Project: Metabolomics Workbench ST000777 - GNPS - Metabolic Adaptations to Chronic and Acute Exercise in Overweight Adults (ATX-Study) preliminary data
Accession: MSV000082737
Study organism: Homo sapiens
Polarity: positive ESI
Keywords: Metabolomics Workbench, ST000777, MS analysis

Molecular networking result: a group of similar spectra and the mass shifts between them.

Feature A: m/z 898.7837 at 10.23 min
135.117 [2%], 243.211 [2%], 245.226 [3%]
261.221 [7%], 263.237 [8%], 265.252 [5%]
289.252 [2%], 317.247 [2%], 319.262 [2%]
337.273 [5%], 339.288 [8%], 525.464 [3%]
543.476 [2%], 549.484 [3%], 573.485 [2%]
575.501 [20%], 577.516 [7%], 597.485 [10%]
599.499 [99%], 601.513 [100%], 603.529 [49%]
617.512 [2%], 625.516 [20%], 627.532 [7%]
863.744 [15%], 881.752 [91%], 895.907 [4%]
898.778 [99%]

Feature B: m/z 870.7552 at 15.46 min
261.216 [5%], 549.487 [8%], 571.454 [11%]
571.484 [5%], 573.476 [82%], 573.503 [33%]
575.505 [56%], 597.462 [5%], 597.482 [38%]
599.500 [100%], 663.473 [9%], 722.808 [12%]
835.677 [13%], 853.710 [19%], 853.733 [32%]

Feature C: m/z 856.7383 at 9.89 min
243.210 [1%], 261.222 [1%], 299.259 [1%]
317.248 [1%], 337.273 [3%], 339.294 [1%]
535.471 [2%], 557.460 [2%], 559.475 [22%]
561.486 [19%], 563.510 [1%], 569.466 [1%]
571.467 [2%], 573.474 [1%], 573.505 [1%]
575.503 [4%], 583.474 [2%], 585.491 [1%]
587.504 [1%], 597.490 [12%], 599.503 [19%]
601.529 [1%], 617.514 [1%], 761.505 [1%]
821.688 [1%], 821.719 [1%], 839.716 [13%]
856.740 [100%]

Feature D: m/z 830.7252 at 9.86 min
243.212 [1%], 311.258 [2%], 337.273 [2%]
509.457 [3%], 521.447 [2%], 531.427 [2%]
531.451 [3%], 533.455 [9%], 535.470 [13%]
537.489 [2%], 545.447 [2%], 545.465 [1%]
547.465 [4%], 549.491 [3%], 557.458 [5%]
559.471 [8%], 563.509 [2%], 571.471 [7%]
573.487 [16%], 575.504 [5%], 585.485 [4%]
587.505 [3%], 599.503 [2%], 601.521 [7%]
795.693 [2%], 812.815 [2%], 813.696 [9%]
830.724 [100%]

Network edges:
A vs C: delta m/z 42.045, +C3H6
C vs D: delta m/z 26.013, +C2H2
A vs B: delta m/z 28.028, +C2H4

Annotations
C: Main product ions: 839.716 C54H95O6+, 599.503 C39H67O4+, 559.475 C36H63O4+. triacylglycerol; TG 51:5; C54H94O6; [M+NH4]+.
A: Level 4: C57H104NO6+.
D: The ion is C52H96NO6+.
B: The ion is C55H100NO6+. Likely class: Glycerolipids.
